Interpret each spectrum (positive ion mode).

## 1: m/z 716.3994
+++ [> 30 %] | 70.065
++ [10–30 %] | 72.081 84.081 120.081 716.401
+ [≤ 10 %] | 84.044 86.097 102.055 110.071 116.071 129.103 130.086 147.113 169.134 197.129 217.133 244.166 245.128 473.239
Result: Ion C35H54N7O9+, likely [M+H]+ of C35H53N7O9; structure open. (p = 0.98). RT = 3.5 min.
Candidates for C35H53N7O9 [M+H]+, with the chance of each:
CC(C)C(N)C(=O)N1CCCC1C(=O)NC(Cc1ccccc1)C(=O)NC(CCC(=O)O)C(=O)N1CCCC1C(=O)NC(CCCCN)C(=O)O (in silico) 0.20
none of these 0.80
Peak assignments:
m/z 716.401 precursor
m/z 473.239 C24H33N4O6+
m/z 245.128 C14H17N2O2+
m/z 244.166 C11H22N3O3+
m/z 217.133 C13H17N2O+
m/z 169.134 C9H17N2O+
m/z 147.113 C6H15N2O2+
m/z 130.086 C6H12NO2+
m/z 129.103 C6H13N2O+
m/z 120.081 C8H10N+
m/z 110.071 C5H8N3+
m/z 86.097 C5H12N+
m/z 84.081 C5H10N+
m/z 84.044 C4H6NO+
m/z 72.081 C4H10N+
m/z 70.065 C4H8N+

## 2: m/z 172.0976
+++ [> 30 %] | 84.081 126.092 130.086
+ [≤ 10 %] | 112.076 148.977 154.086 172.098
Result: Ion C8H14NO3+, likely [M+H]+ of C8H13NO3; structure open. Likely class: Carboxylic acids and derivatives. (p = 0.88). RT = 3.6 min.
Peak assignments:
m/z 172.098 precursor
m/z 154.086 C8H12NO2+ loss of H2O
m/z 130.086 C6H12NO2+ loss of C2H2O
m/z 126.092 C7H12NO+ loss of CH2O2
m/z 84.081 C5H10N+ loss of C3H4O3

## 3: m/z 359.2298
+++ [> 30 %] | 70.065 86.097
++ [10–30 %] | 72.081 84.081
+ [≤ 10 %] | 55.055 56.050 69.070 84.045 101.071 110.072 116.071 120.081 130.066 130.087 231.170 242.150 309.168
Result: Ion C16H31N4O5+, likely [M+H]+ of C16H30N4O5; structure open. (p = 0.90). RT = 3.6 min.
Peak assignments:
m/z 242.150 C11H20N3O3+
m/z 231.170 C11H23N2O3+
m/z 130.087 C6H12NO2+
m/z 120.081 C8H10N+
m/z 116.071 C5H10NO2+
m/z 101.071 C4H9N2O+
m/z 86.097 C5H12N+
m/z 84.081 C5H10N+
m/z 84.045 C4H6NO+
m/z 72.081 C4H10N+
m/z 70.065 C4H8N+
m/z 69.070 C5H9+
m/z 55.055 C4H7+

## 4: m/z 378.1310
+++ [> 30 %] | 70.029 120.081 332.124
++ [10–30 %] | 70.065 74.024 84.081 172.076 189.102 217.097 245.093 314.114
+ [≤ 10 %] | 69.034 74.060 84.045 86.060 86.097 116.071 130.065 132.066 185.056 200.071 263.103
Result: Ion C17H20N3O7+, likely [M+H]+ of C17H19N3O7; structure open. (p = 0.78). RT = 3.7 min.
Candidates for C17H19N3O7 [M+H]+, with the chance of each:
O=C(O)CC(NC(=O)CC1NC(=O)C(Cc2ccccc2)NC1=O)C(=O)O 0.15
O=C(O)CC1NC(=O)C(CC(=O)O)NC(=O)C(Cc2ccccc2)NC1=O (in silico) 0.04
none of these 0.81
Peak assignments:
m/z 332.124 C16H18N3O5+ loss of CH2O2
m/z 314.114 C16H16N3O4+ loss of CH2O2 + H2O
m/z 263.103 C13H15N2O4+
m/z 245.093 C13H13N2O3+
m/z 217.097 C12H13N2O2+
m/z 200.071 C12H10NO2+
m/z 189.102 C11H13N2O+
m/z 185.056 C7H9N2O4+
m/z 172.076 C11H10NO+
m/z 132.066 C5H10NO3+
m/z 130.065 C9H8N+
m/z 120.081 C8H10N+
m/z 116.071 C5H10NO2+
m/z 86.097 C5H12N+
m/z 86.060 C4H8NO+
m/z 84.081 C5H10N+
m/z 84.045 C4H6NO+
m/z 74.060 C3H8NO+
m/z 74.024 C2H4NO2+
m/z 70.065 C4H8N+
m/z 70.029 C3H4NO+
m/z 69.034 C4H5O+

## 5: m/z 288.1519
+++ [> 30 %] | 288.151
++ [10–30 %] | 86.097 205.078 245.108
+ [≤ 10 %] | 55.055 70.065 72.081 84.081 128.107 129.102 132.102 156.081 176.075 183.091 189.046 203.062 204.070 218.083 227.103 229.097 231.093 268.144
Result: The ion is C16H19FN3O+. Possibly formed in the source. (p = 0.95). RT = 3.7 min.
Peak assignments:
m/z 288.151 precursor
m/z 268.144 C16H18N3O+ loss of HF
m/z 245.108 C14H14FN2O+ loss of C2H5N
m/z 231.093 C13H12FN2O+ loss of C3H7N
m/z 205.078 C11H10FN2O+ loss of C5H9N
m/z 204.070 C11H9FN2O+•
m/z 203.062 C11H8FN2O+ loss of C5H11N
m/z 189.046 C10H6FN2O+ loss of C6H13N
m/z 183.091 C12H11N2+
m/z 156.081 C11H10N+
m/z 129.102 C6H13N2O+
m/z 128.107 C7H14NO+
m/z 86.097 C5H12N+
m/z 84.081 C5H10N+
m/z 72.081 C4H10N+
m/z 70.065 C4H8N+
m/z 55.055 C4H7+

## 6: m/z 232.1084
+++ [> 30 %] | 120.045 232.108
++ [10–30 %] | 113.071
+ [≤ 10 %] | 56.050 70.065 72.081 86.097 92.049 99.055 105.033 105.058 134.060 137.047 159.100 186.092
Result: The ion is C12H14N3O2+. (p = 0.98). RT = 3.7 min.
Peak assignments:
m/z 232.108 precursor
m/z 134.060 C8H8NO+ loss of C4H6N2O
m/z 120.045 C7H6NO+
m/z 113.071 C5H9N2O+
m/z 105.033 C7H5O+
m/z 99.055 C4H7N2O+
m/z 92.049 C6H6N+
m/z 72.081 C4H10N+
m/z 70.065 C4H8N+
m/z 56.050 C3H6N+

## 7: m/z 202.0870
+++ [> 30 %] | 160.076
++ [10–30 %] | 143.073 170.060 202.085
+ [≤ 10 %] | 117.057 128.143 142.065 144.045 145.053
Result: Level 3: related to the [M+H-H2O]+ ion of Indolelactic acid, O=C(O)C(O)Cc1c[nH]c2ccccc12, with +CH2 (+14.0157 Da). Ion formula C12H12NO2+. The scaffold is a hypothesis. RT = 3.7 min.
Peak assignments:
m/z 202.085 precursor
m/z 170.060 C11H8NO+ loss of CH4O
m/z 160.076 C10H10NO+ loss of C2H2O
m/z 144.045 C9H6NO+ loss of C3H6O
m/z 143.073 C10H9N+•
m/z 142.065 C10H8N+ loss of C2H4O2

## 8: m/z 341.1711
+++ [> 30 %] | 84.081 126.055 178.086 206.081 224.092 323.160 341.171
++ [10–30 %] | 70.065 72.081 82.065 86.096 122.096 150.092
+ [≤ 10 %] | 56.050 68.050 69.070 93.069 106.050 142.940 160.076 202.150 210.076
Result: Ion C16H25N2O6+, likely [M+H]+ of C16H24N2O6; structure open. (p = 0.74). RT = 3.7 min.
Candidates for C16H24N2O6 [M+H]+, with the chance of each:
Miridesap, O=C(O)C1CCCN1C(=O)CCCCC(=O)N1CCCC1C(=O)O 0.13
none of these 0.87
Peak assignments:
m/z 341.171 precursor
m/z 323.160 C16H23N2O5+ loss of H2O
m/z 224.092 C11H14NO4+
m/z 210.076 C10H12NO4+
m/z 206.081 C11H12NO3+
m/z 178.086 C10H12NO2+
m/z 160.076 C10H10NO+
m/z 150.092 C9H12NO+
m/z 126.055 C6H8NO2+
m/z 122.096 C8H12N+
m/z 106.050 C3H8NO3+
m/z 93.069 C7H9+
m/z 86.096 C5H12N+
m/z 84.081 C5H10N+
m/z 82.065 C5H8N+
m/z 72.081 C4H10N+
m/z 70.065 C4H8N+
m/z 69.070 C5H9+
m/z 68.050 C4H6N+
m/z 56.050 C3H6N+

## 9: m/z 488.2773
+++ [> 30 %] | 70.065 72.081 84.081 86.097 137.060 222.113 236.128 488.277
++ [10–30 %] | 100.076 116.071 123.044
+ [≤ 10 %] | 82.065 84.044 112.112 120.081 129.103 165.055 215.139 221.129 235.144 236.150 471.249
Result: The ion is C26H38N3O6+. Likely class: Phenols. (p = 0.98). RT = 3.7 min.
Peak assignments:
m/z 488.277 precursor
m/z 471.249 C26H35N2O6+ loss of NH3
m/z 236.150 C10H22NO5+
m/z 236.128 C13H18NO3+
m/z 235.144 C13H19N2O2+
m/z 222.113 C12H16NO3+
m/z 221.129 C12H17N2O2+
m/z 215.139 C10H19N2O3+
m/z 165.055 C9H9O3+
m/z 137.060 C8H9O2+
m/z 129.103 C6H13N2O+
m/z 123.044 C7H7O2+
m/z 120.081 C8H10N+
m/z 116.071 C5H10NO2+
m/z 112.112 C7H14N+
m/z 100.076 C5H10NO+
m/z 86.097 C5H12N+
m/z 84.081 C5H10N+
m/z 84.044 C4H6NO+
m/z 82.065 C5H8N+
m/z 72.081 C4H10N+
m/z 70.065 C4H8N+

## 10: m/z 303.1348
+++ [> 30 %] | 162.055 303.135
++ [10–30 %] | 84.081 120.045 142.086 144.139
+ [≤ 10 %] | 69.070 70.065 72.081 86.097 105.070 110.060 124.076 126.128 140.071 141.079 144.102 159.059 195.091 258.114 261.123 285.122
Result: Tentative composition C16H19N2O4+. Another ion of the same compound would help confirm this. (p = 0.71). RT = 3.8 min.
Peak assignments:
m/z 303.135 precursor
m/z 261.123 C14H17N2O3+ loss of C2H2O
m/z 258.114 C15H16NO3+ loss of CH3NO
m/z 195.091 C13H11N2+
m/z 162.055 C9H8NO2+
m/z 144.102 C7H14NO2+
m/z 142.086 C7H12NO2+
m/z 140.071 C7H10NO2+
m/z 124.076 C7H10NO+
m/z 120.045 C7H6NO+
m/z 110.060 C6H8NO+
m/z 105.070 C8H9+
m/z 86.097 C5H12N+
m/z 84.081 C5H10N+
m/z 72.081 C4H10N+
m/z 70.065 C4H8N+
m/z 69.070 C5H9+

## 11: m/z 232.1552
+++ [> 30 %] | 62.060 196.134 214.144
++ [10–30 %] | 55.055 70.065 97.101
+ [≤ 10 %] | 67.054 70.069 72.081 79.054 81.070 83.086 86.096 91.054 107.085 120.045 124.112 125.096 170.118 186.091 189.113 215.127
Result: The ion is C11H22NO4+. Likely class: Hydroxy acids and derivatives. (p = 1.00). RT = 3.9 min.
Peak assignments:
m/z 214.144 C11H20NO3+ loss of H2O
m/z 196.134 C11H18NO2+ loss of 2 H2O
m/z 125.096 C8H13O+
m/z 124.112 C8H14N+
m/z 120.045 C7H6NO+
m/z 107.085 C8H11+
m/z 97.101 C7H13+
m/z 91.054 C7H7+
m/z 86.096 C5H12N+
m/z 83.086 C6H11+
m/z 81.070 C6H9+
m/z 79.054 C6H7+
m/z 72.081 C4H10N+
m/z 70.065 C4H8N+
m/z 62.060 C2H8NO+
m/z 55.055 C4H7+

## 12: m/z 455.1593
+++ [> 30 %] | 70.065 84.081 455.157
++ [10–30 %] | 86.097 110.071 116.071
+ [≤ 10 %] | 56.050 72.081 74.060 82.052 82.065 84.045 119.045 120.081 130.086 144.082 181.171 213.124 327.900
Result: Ion C22H28KN2O6+, likely [M+K]+ of C22H28N2O6; structure open. Likely class: Phenols. Another ion of the same compound would help confirm this. (p = 0.92). RT = 3.9 min.
Peak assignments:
m/z 455.157 precursor
m/z 213.124 C10H17N2O3+
m/z 130.086 C6H12NO2+
m/z 120.081 C8H10N+
m/z 119.045 C3H7N2O3+
m/z 116.071 C5H10NO2+
m/z 86.097 C5H12N+
m/z 84.081 C5H10N+
m/z 84.045 C4H6NO+
m/z 82.065 C5H8N+
m/z 74.060 C3H8NO+
m/z 72.081 C4H10N+
m/z 70.065 C4H8N+
m/z 56.050 C3H6N+

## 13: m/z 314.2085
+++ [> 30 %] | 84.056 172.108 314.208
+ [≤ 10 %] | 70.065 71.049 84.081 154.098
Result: Ion C15H28N3O4+, likely [M+H]+ of C15H27N3O4; structure open. (p = 0.74). RT = 4.0 min.
Candidates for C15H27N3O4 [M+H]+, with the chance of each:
CC(C)=CCCC(C(=O)O)C1CN(CC(O)CCO)C(=N)N1 0.45
CC(C)CC1CC(C(=O)O)C2CN(CC(O)CCO)C(=N)N12 (in silico) 0.03
none of these 0.52
Peak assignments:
m/z 314.208 precursor
m/z 172.108 C7H14N3O2+
m/z 154.098 C7H12N3O+
m/z 84.081 C5H10N+
m/z 84.056 C3H6N3+
m/z 71.049 C4H7O+

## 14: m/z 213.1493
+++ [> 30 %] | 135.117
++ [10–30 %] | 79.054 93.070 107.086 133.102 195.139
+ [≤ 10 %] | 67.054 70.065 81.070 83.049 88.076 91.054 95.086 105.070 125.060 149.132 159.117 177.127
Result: The ion is C12H21O3+. (p = 1.00). RT = 4.0 min.
Peak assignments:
m/z 195.139 C12H19O2+ loss of H2O
m/z 177.127 C12H17O+ loss of 2 H2O
m/z 149.132 C11H17+ loss of CH2O2 + H2O
m/z 135.117 C10H15+ loss of C2H6O3
m/z 133.102 C10H13+ loss of C2H8O3
m/z 107.086 C8H11+
m/z 105.070 C8H9+
m/z 93.070 C7H9+
m/z 91.054 C7H7+
m/z 81.070 C6H9+
m/z 79.054 C6H7+
m/z 67.054 C5H7+

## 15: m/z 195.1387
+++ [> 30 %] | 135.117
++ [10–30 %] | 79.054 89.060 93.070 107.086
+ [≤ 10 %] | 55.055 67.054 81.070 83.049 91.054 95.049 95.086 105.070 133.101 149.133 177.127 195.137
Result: The ion is C12H19O2+. (p = 1.00). RT = 4.0 min.
Peak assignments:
m/z 195.137 precursor
m/z 177.127 C12H17O+ loss of H2O
m/z 149.133 C11H17+ loss of CH2O2
m/z 135.117 C10H15+ loss of C2H4O2
m/z 133.101 C10H13+ loss of C2H6O2
m/z 107.086 C8H11+ loss of C4H8O2
m/z 93.070 C7H9+
m/z 83.049 C5H7O+
m/z 81.070 C6H9+
m/z 79.054 C6H7+
m/z 67.054 C5H7+

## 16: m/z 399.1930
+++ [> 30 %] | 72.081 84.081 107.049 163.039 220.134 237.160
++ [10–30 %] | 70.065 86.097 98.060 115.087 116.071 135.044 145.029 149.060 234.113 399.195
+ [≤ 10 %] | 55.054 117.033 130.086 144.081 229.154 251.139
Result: Ion C22H27N2O5+, likely [M+H]+ of C22H26N2O5; structure open. Likely class: Cinnamic acids and derivatives. (p = 0.97). RT = 4.1 min.
Candidates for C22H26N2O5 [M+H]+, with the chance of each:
O=C(C=Cc1ccc(O)c(O)c1)NCCCCNC(=O)CCc1ccc(O)cc1 (in silico) 0.22
none of these 0.78
Peak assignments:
m/z 399.195 precursor
m/z 251.139 C13H19N2O3+
m/z 237.160 C13H21N2O2+
m/z 234.113 C13H16NO3+
m/z 229.154 C11H21N2O3+
m/z 220.134 C13H18NO2+
m/z 163.039 C9H7O3+
m/z 149.060 C9H9O2+
m/z 145.029 C9H5O2+
m/z 144.081 C10H10N+
m/z 135.044 C8H7O2+
m/z 130.086 C6H12NO2+
m/z 117.033 C8H5O+
m/z 116.071 C5H10NO2+
m/z 115.087 C5H11N2O+
m/z 107.049 C7H7O+
m/z 98.060 C5H8NO+
m/z 86.097 C5H12N+
m/z 84.081 C5H10N+
m/z 72.081 C4H10N+
m/z 70.065 C4H8N+
m/z 55.054 C4H7+

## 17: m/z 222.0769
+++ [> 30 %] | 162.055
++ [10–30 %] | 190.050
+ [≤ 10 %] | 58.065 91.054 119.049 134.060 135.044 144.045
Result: Tentative composition C11H12NO4+. (p = 0.81). RT = 4.2 min.
Candidates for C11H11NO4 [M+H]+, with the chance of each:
Methyl 5-hydroxyoxindole-3-acetate, COC(=O)CC1C(=O)Nc2ccc(O)cc21 0.12
none of these 0.88
Peak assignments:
m/z 190.050 C10H8NO3+ loss of CH4O
m/z 162.055 C9H8NO2+ loss of C2H4O2
m/z 134.060 C8H8NO+ loss of C3H4O3
m/z 119.049 C8H7O+
m/z 58.065 C3H8N+

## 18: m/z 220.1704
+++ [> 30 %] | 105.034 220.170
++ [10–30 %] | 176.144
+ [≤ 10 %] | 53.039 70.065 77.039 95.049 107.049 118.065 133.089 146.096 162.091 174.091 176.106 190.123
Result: Ion C14H22NO+, likely [M+H]+ of C14H21NO; structure open. (p = 0.86). RT = 4.3 min.
Peak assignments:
m/z 220.170 precursor
m/z 190.123 C12H16NO+ loss of C2H6
m/z 176.144 C12H18N+ loss of C2H4O
m/z 162.091 C10H12NO+ loss of C4H10
m/z 146.096 C10H12N+ loss of C4H10O
m/z 118.065 C8H8N+
m/z 107.049 C7H7O+
m/z 105.034 C7H5O+
m/z 95.049 C6H7O+
m/z 77.039 C6H5+
m/z 70.065 C4H8N+

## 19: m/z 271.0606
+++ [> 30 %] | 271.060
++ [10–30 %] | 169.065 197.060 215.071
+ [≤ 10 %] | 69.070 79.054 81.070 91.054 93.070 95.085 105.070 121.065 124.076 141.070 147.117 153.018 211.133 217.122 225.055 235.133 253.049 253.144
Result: Level 4: C15H11O5+. RT = 4.4 min.
Peak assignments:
m/z 271.060 precursor
m/z 253.049 C15H9O4+ loss of H2O
m/z 225.055 C14H9O3+ loss of CH2O2
m/z 215.071 C13H11O3+ loss of C2O2
m/z 197.060 C13H9O2+ loss of C2H2O3
m/z 169.065 C12H9O+
m/z 153.018 C7H5O4+
m/z 141.070 C11H9+
m/z 91.054 C7H7+

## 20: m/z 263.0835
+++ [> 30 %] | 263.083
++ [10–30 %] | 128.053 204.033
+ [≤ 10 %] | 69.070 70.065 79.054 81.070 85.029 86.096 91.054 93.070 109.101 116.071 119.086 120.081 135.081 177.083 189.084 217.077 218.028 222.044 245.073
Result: Ion C13H12FN2O3+, likely [M+H]+ of C13H11FN2O3; structure open. Likely class: Quinolines and derivatives. (p = 0.95). RT = 4.5 min.
Candidates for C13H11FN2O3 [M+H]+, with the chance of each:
Nc1cc2c(cc1F)c(=O)c(C(=O)O)cn2C1CC1 0.35
none of these 0.65
Peak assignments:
m/z 263.083 precursor
m/z 245.073 C13H10FN2O2+ loss of H2O
m/z 222.044 C10H7FN2O3+•
m/z 217.077 C12H10FN2O+ loss of CH2O2
m/z 204.033 C10H5FN2O2+•
m/z 177.083 C10H10FN2+ loss of C3H2O3
m/z 120.081 C8H10N+
m/z 93.070 C7H9+
m/z 91.054 C7H7+
m/z 85.029 C4H5O2+
m/z 81.070 C6H9+
m/z 79.054 C6H7+
m/z 70.065 C4H8N+
m/z 69.070 C5H9+

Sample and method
Sample origin: Mus musculus
Instrument: Q Exactive
Study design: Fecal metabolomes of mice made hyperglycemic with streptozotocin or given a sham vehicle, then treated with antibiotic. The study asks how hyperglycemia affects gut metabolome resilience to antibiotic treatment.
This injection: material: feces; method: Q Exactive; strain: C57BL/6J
Dataset: Hyperglycemic Gut Antibiotic Resilience
